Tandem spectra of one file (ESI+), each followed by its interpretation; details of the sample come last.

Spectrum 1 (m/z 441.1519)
69.0695 7 C5H9+
149.0229 100 C8H5O3+
189.0541 25 C11H9O3+
207.0644 6 C11H11O4+
217.0852 16 C13H13O3+
235.0957 7 C13H15O4+
275.1266 3
373.0909 4 C19H17O8+
383.1113 23 C21H19O7+
401.1218 27 C21H21O8+
441.1531 25 C24H25O8+ (precursor)
-> Ion formula C24H25O8+; adduct and structure open. Likely class: Benzene and substituted derivatives. tR 981 s.

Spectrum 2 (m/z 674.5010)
57.0331 4 C3H5O+
59.0488 75 C3H7O+
99.0799 6 C6H11O+
101.0956 3
115.0750 10 C6H11O2+
117.0905 100 C6H13O2+
135.1010 3
157.1227 2
175.1323 25 C9H19O3+
233.1737 7 C12H25O4+
-> C33H68O12, seen as [M+NH4]+; assigned to PPG (11), CC(O)COC(C)COC(C)COC(C)COC(C)COC(C)COC(C)COC(C)COC(C)COC(C)COC(C)CO. Likely class: Organooxygen compounds. tR 981 s.
Ranked candidates for C33H68O12 [M+NH4]+: PPG (11), CC(O)COC(C)COC(C)COC(C)COC(C)COC(C)COC(C)COC(C)COC(C)COC(C)COC(C)CO 0.93 | none of these 0.07

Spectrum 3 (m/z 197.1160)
57.0695 3
81.0331 2
95.0487 3
97.0279 10 C5H5O2+
99.0436 5 C5H7O2+
113.0593 3
123.0437 12 C7H7O2+
137.0958 4
141.0542 100 C7H9O3+
151.1114 6 C10H15O+
179.1062 49 C11H15O2+
197.1167 92 C11H17O3+ (precursor)
-> C11H17O3+; most likely C11H16O3 as [M+H]+. No structure assigned. tR 984 s.
Ranked candidates for C11H16O3 [M+H]+: 5,5-dimethyl-2-(2-oxopropyl)cyclohexane-1,3-dione, CC(=O)CC1C(=O)CC(C)(C)CC1=O 0.07 | 2-tert-butyl-4,8-dioxatricyclo[4.2.1.03,7]nonan-5-one, CC(C)(C)C1C2CC3C(=O)OC1C3O2 0.03 | none of these 0.90

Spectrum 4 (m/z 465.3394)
57.0332 100 C3H5O+
59.0488 40 C3H7O+
81.0694 18 C6H9+
97.0643 9 C6H9O+
99.0800 43 C6H11O+
101.0953 5 C6H13O+
115.0750 61 C6H11O2+
117.0904 22 C6H13O2+
157.1219 100 C9H17O2+
175.1326 4
-> Ion formula C24H49O8+; adduct and structure open. Likely class: Organooxygen compounds. tR 986 s.

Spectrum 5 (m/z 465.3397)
57.0332 100 C3H5O+
59.0488 39 C3H7O+
75.0435 2
81.0695 14 C6H9+
97.0645 9 C6H9O+
99.0800 42 C6H11O+
101.0955 5 C6H13O+
115.0749 56 C6H11O2+
117.0906 22 C6H13O2+
157.1219 96 C9H17O2+
175.1326 3
-> Ion formula C24H49O8+; adduct and structure open. Likely class: Organooxygen compounds. tR 987 s.

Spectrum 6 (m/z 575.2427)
149.0230 3 C8H5O3+
189.0540 1 C11H9O3+
207.0281 2 C10H7O5+
225.0716 1
253.1059 2 C13H17O5+
255.0836 2 C10H16NaO6+
265.0698 3 C13H13O6+
293.1373 4 C16H21O5+
321.1684 12 C18H25O5+
351.1792 1
361.1608 6 C18H26NaO6+
373.0890 1 C17H18NaO8+
383.1104 1
401.1210 1
459.1610 31 C22H28NaO9+
460.1664 1
489.1717 3 C23H30NaO10+
575.2443 100 C28H40NaO11+ (precursor)
-> C28H40NaO11+; most likely C28H40O11 as [M+Na]+. No structure assigned. tR 988 s.

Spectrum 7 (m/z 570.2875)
54.9709 3
59.0486 2
79.0048 2
149.0233 12 C8H5O3+
164.8390 3
167.0331 14 C8H7O4+
217.0847 5 C13H13O3+
235.0958 36 C13H15O4+
253.1055 19 C13H17O5+
293.1360 8
321.1686 100 C18H25O5+
341.9750 3
366.7658 3
387.0056 3
419.1673 8
-> C28H44NO11+; most likely C28H40O11 as [M+NH4]+. No structure assigned. tR 988 s.

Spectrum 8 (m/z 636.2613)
59.0492 9 C3H7O+
149.0228 69 C8H5O3+
193.0492 15 C10H9O4+
207.0643 19 C11H11O4+
217.0844 19 C13H13O3+
235.0954 37 C13H15O4+
269.0646 21 C12H13O7+
293.1392 10
323.1486 9 C17H23O6+
337.1266 37 C17H21O7+
351.1793 16 C19H27O6+
383.1109 83 C21H19O7+
385.0906 13 C20H17O8+
401.1219 100 C21H21O8+
427.1366 31 C23H23O8+
441.1538 20 C24H25O8+
471.1646 12 C25H27O9+
543.1843 27 C28H31O11+
-> C31H42NO13+; most likely C31H38O13 as [M+NH4]+. No structure assigned. tR 989 s.

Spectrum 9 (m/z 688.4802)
59.0488 20 C3H7O+
103.0750 13 C5H11O2+
117.0906 9 C6H13O2+
131.0699 100 C6H11O3+
175.1326 3
189.1115 2
-> C33H70NO13+; most likely C33H66O13 as [M+NH4]+. No structure assigned. Likely class: Organooxygen compounds. tR 990 s.
Ranked candidates for C33H66O13 [M+NH4]+: CC(O)COC(C)COC(C)COC(C)COC(C)COC(C)COC(C)COC(C)COC(C)COC(C)COC(C)C(=O)O (in silico) 0.10 | CC(O)COC(C)COC(C)COC(C)COC(C)COC(C)COC(C)COC(C)COC(C)COC(C)COCCC(=O)O 0.08 | none of these 0.82

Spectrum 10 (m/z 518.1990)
69.0695 7 C5H9+
149.0229 80 C8H5O3+
184.0728 29 C9H12O4+•
185.0587 5 C12H9O2+
203.0694 4
217.0851 19 C13H13O3+
235.0957 86 C13H15O4+
249.0750 11 C13H13O5+
253.1068 4 C13H17O5+
267.0854 6 C13H15O6+
289.1421 4 C17H21O4+
335.1479 37 C18H23O6+
341.0645 3
383.1114 83 C21H19O7+
385.0915 3
401.1219 100 C21H21O8+
443.1321 6 C23H23O9+
455.1676 3
-> Ion formula C26H32NO10+; adduct and structure open. Likely class: Benzene and substituted derivatives. tR 991 s.

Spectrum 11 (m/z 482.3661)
57.0331 43 C3H5O+
59.0488 19 C3H7O+
81.0693 7 C6H9+
97.0644 4
99.0800 37 C6H11O+
101.0956 8 C6H13O+
115.0749 29 C6H11O2+
117.0905 22 C6H13O2+
157.1219 100 C9H17O2+
175.1325 5 C9H19O3+
215.1631 3
233.1733 2
-> C24H52NO8+; most likely C24H48O8 as [M+NH4]+. No structure assigned. Likely class: Organooxygen compounds. tR 992 s.
Ranked candidates for C24H48O8 [M+NH4]+: C=CCOCC(C)OCC(C)OCC(C)OCC(C)OCC(C)OCC(C)OCC(C)O (in silico) 0.22 | none of these 0.78

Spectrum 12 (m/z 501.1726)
69.0695 3
149.0228 100 C8H5O3+
171.0434 4
189.0539 24 C11H9O3+
193.0488 13 C10H9O4+
207.0647 4
217.0851 5 C13H13O3+
233.0798 8 C13H13O4+
235.0956 14 C13H15O4+
335.1477 4 C18H23O6+
341.0642 33 C18H13O7+
359.0747 3
383.1111 13 C21H19O7+
385.0899 23 C20H17O8+
401.1215 15 C21H21O8+
403.1013 4 C20H19O9+
443.1320 18 C23H23O9+
501.1725 7 C26H29O10+ (precursor)
-> Ion formula C26H29O10+; adduct and structure open. tR 992 s.

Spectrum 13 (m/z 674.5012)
57.0331 6 C3H5O+
59.0487 83 C3H7O+
77.0592 2
99.0800 8 C6H11O+
101.0955 4
115.0748 15 C6H11O2+
117.0905 100 C6H13O2+
135.1008 3
157.1217 5 C9H17O2+
175.1322 28 C9H19O3+
233.1734 8 C12H25O4+
-> C33H68O12, seen as [M+NH4]+; assigned to PPG (11), CC(O)COC(C)COC(C)COC(C)COC(C)COC(C)COC(C)COC(C)COC(C)COC(C)COC(C)CO. Likely class: Organooxygen compounds. tR 992 s.
Ranked candidates for C33H68O12 [M+NH4]+: PPG (11), CC(O)COC(C)COC(C)COC(C)COC(C)COC(C)COC(C)COC(C)COC(C)COC(C)COC(C)CO 0.93 | none of these 0.07

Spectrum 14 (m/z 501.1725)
149.0230 100 C8H5O3+
171.0437 6 C11H7O2+
189.0542 32 C11H9O3+
193.0492 18 C10H9O4+
207.0648 5 C11H11O4+
217.0851 3
233.0803 10 C13H13O4+
235.0958 6 C13H15O4+
335.1479 2
341.0649 44 C18H13O7+
359.0758 3
383.1117 5 C21H19O7+
385.0909 30 C20H17O8+
399.1067 3
401.1221 7 C21H21O8+
403.1008 7 C20H19O9+
443.1328 23 C23H23O9+
501.1736 7 C26H29O10+ (precursor)
-> Ion formula C26H29O10+; adduct and structure open. tR 993 s.

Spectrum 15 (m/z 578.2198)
69.0695 8 C5H9+
117.0542 83 C5H9O3+
149.0229 23 C8H5O3+
163.0385 23 C9H7O3+
193.0490 80 C10H9O4+
199.0750 6 C13H11O2+
207.0647 7 C11H11O4+
217.0853 27 C13H13O3+
261.1095 6
279.1219 100 C15H19O5+
283.0807 27 C13H15O7+
341.0646 10 C18H13O7+
351.1427 41 C18H23O7+
359.0749 71 C18H15O8+
415.1369 28 C22H23O8+
427.1374 39 C23H23O8+
471.1639 18 C25H27O9+
543.1844 36 C28H31O11+
-> C28H36NO12+; most likely C28H32O12 as [M+NH4]+. No structure assigned. tR 995 s.

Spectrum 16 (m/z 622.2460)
117.0542 100 C5H9O3+
149.0229 74 C8H5O3+
163.0388 21 C9H7O3+
193.0490 87 C10H9O4+
199.0753 15 C13H11O2+
207.0642 14 C11H11O4+
217.0850 41 C13H13O3+
255.0854 26 C12H15O6+
261.1115 19 C15H17O4+
283.0806 33 C13H15O7+
323.1476 95 C17H23O6+
341.0647 26 C18H13O7+
351.1429 79 C18H23O7+
385.0904 73 C20H17O8+
403.1004 20 C20H19O9+
415.1375 37 C22H23O8+
471.1638 69 C25H27O9+
543.1848 59 C28H31O11+
-> C30H40NO13+; most likely C30H36O13 as [M+NH4]+. No structure assigned. Likely class: Carboxylic acids and derivatives. tR 996 s.

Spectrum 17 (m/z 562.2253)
69.0695 10 C5H9+
104.1064 11
141.0906 20 C8H13O2+
149.0228 69 C8H5O3+
193.0488 100 C10H9O4+
217.0852 35 C13H13O3+
235.0954 17 C13H15O4+
249.0746 22 C13H13O5+
279.1217 84 C15H19O5+
293.1009 52 C15H17O6+
309.1316 15 C16H21O6+
335.1478 67 C18H23O6+
359.0748 63 C18H15O8+
383.1110 22 C21H19O7+
401.1223 25 C21H21O8+
427.1376 46 C23H23O8+
441.1155 20
527.1891 46 C28H31O10+
-> C28H36NO11+; most likely C28H32O11 as [M+NH4]+. No structure assigned. tR 999 s.

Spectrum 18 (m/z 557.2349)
69.0695 11 C5H9+
149.0229 100 C8H5O3+
181.0636 4 C13H9O+
193.0490 45 C10H9O4+
199.0748 31 C13H11O2+
217.0853 48 C13H13O3+
235.0956 3
253.1063 39 C13H17O5+
255.0856 10 C12H15O6+
261.1111 18 C15H17O4+
279.1220 15 C15H19O5+
341.0647 40 C18H13O7+
385.0907 67 C20H17O8+
401.1237 3
403.1013 16 C20H19O9+
427.1370 5 C23H23O8+
471.1636 19 C25H27O9+
557.2318 7 C30H37O10+ (precursor)
-> Ion formula probably C30H37O10+. tR 1002 s.

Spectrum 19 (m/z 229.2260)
57.0695 2
130.1586 100 C8H20N+
156.1378 12 C9H18NO+
229.2267 44 C13H29N2O+ (precursor)
-> C13H29N2O+; most likely C13H28N2O as [M+H]+. No structure assigned. tR 1007 s.
Ranked candidates for C13H28N2O [M+H]+: 1,1,3-tributylurea, CCCCNC(=O)N(CCCC)CCCC 0.28 | none of these 0.72

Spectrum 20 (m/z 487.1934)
69.0696 12 C5H9+
149.0228 100 C8H5O3+
167.0335 8 C8H7O4+
199.0748 7 C13H11O2+
217.0851 28 C13H13O3+
235.0955 93 C13H15O4+
253.1061 28 C13H17O5+
321.1682 35 C18H25O5+
383.1109 40 C21H19O7+
401.1212 40 C21H21O8+
443.2865 9
445.2758 8
469.1840 9 C26H29O8+
-> Ion formula C26H31O9+; adduct and structure open. tR 1009 s.

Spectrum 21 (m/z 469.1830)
69.0695 17 C5H9+
149.0229 100 C8H5O3+
167.0334 3
199.0748 6 C13H11O2+
217.0853 51 C13H13O3+
235.0958 22 C13H15O4+
253.1064 6 C13H17O5+
303.1582 4
383.1114 30 C21H19O7+
401.1219 34 C21H21O8+
469.1842 21 C26H29O8+ (precursor)
-> Ion formula probably C26H29O8+. tR 1011 s.

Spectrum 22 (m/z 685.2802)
99.0442 2
149.0228 12 C8H5O3+
189.0539 3 C11H9O3+
193.0491 6 C10H9O4+
207.0647 8 C11H11O4+
217.0866 2
275.1282 2
305.0985 12 C14H18NaO6+
385.0922 2
403.1708 18 C20H28NaO7+
430.1225 2
443.1342 2
453.1139 8 C22H22NaO9+
486.1473 2
569.1970 79 C28H34NaO11+
570.2003 7
685.2804 100 C34H46NaO13+ (precursor)
-> C34H46NaO13+; most likely C34H46O13 as [M+Na]+. No structure assigned. tR 1013 s.

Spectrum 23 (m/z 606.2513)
69.0694 12 C5H9+
149.0229 59 C8H5O3+
152.0693 3
167.0328 6 C8H7O4+
193.0487 10 C10H9O4+
199.0738 7 C13H11O2+
217.0855 30 C13H13O3+
235.0957 45 C13H15O4+
253.1062 21 C13H17O5+
269.0648 34 C12H13O7+
321.1685 97 C18H25O5+
337.1273 77 C17H21O7+
364.2114 5 C20H30NO5+
383.1113 83 C21H19O7+
401.1219 100 C21H21O8+
427.1365 20 C23H23O8+
469.1840 29 C26H29O8+
571.2127 6
-> C30H40NO12+; most likely C30H36O12 as [M+NH4]+. No structure assigned. tR 1018 s.

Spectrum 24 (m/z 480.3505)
57.0331 49 C3H5O+
59.0487 7 C3H7O+
69.0693 2
81.0694 8 C6H9+
87.0432 2
97.0642 9 C6H9O+
99.0799 33 C6H11O+
101.0954 5 C6H13O+
115.0748 64 C6H11O2+
117.0905 4
149.0221 2
157.1217 100 C9H17O2+
159.1373 2
215.1638 3
-> C24H50NO8+; most likely C24H46O8 as [M+NH4]+. No structure assigned. tR 1021 s.

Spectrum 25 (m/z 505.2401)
69.0695 20 C5H9+
87.0798 3
99.0072 2
117.0178 3
149.0229 43 C8H5O3+
167.0335 26 C8H7O4+
185.0442 5 C8H9O5+
185.0802 10 C9H13O4+
217.0853 31 C13H13O3+
235.0959 54 C13H15O4+
253.1064 66 C13H17O5+
303.1582 10 C18H23O4+
321.1688 100 C18H25O5+
407.2408 4
419.1687 11 C22H27O8+
505.2403 4 C27H37O9+ (precursor)
-> Ion formula probably C27H37O9+. tR 1022 s.

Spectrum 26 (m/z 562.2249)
69.0696 11 C5H9+
104.1068 12
149.0228 68 C8H5O3+
207.0279 34 C10H7O5+
217.0860 21 C13H13O3+
235.0956 41 C13H15O4+
253.1056 37 C13H17O5+
279.0872 6
293.1007 80 C15H17O6+
321.1684 70 C18H25O5+
383.1116 80 C21H19O7+
401.1211 100 C21H21O8+
437.3306 6
469.1839 31 C26H29O8+
508.3792 6
521.1317 6
527.1907 12 C28H31O10+
530.3409 9
-> C28H36NO11+; most likely C28H32O11 as [M+NH4]+. No structure assigned. tR 1029 s.

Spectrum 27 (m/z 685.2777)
99.0064 4 C4H3O3+
149.0227 21 C8H5O3+
157.0492 8 C7H9O4+
189.0533 7 C11H9O3+
193.0490 6 C10H9O4+
199.0742 5 C13H11O2+
207.0645 14 C11H11O4+
217.0845 3 C13H13O3+
247.0945 3
305.0637 3
305.0981 47 C14H18NaO6+
341.0646 3
363.1403 3
385.0927 4
403.1342 3 C19H24NaO8+
403.1713 77 C20H28NaO7+
569.1974 39 C28H34NaO11+
685.2800 100 C34H46NaO13+ (precursor)
-> C34H46NaO13+; most likely C34H46O13 as [M+Na]+. No structure assigned. tR 1035 s.

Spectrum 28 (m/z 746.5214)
59.0487 23 C3H7O+
103.0748 9 C5H11O2+
117.0905 11 C6H13O2+
131.0698 100 C6H11O3+
175.1324 3
189.1114 3
-> C36H76NO14+; most likely C36H72O14 as [M+NH4]+. No structure assigned. Likely class: Organooxygen compounds. tR 1041 s.
Ranked candidates for C36H72O14 [M+NH4]+: CC(O)COC(C)COC(C)COC(C)COC(C)COC(C)COC(C)COC(C)COC(C)COC(C)COC(C)COCCC(=O)O 0.16 | none of these 0.84

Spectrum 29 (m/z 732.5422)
57.0331 6 C3H5O+
59.0488 86 C3H7O+
87.0434 3
99.0800 7 C6H11O+
101.0957 3
115.0749 12 C6H11O2+
117.0906 100 C6H13O2+
135.1012 4 C6H15O3+
175.1324 29 C9H19O3+
233.1741 8 C12H25O4+
403.1690 4
-> C36H74O13, seen as [M+NH4]+; assigned to PPG (12), CC(O)COC(C)COC(C)COC(C)COC(C)COC(C)COC(C)COC(C)COC(C)COC(C)COC(C)COC(C)CO. Likely class: Organooxygen compounds. tR 1042 s.
Ranked candidates for C36H74O13 [M+NH4]+: PPG (12), CC(O)COC(C)COC(C)COC(C)COC(C)COC(C)COC(C)COC(C)COC(C)COC(C)COC(C)COC(C)CO 0.94 | none of these 0.06

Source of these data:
Source given for the study: environmental samples
Acquired on: LTQ Orbitrap Elite
Extract: solid phase extraction, PPL 200 mg
Material: bulk seawater dissolved organic matter
Data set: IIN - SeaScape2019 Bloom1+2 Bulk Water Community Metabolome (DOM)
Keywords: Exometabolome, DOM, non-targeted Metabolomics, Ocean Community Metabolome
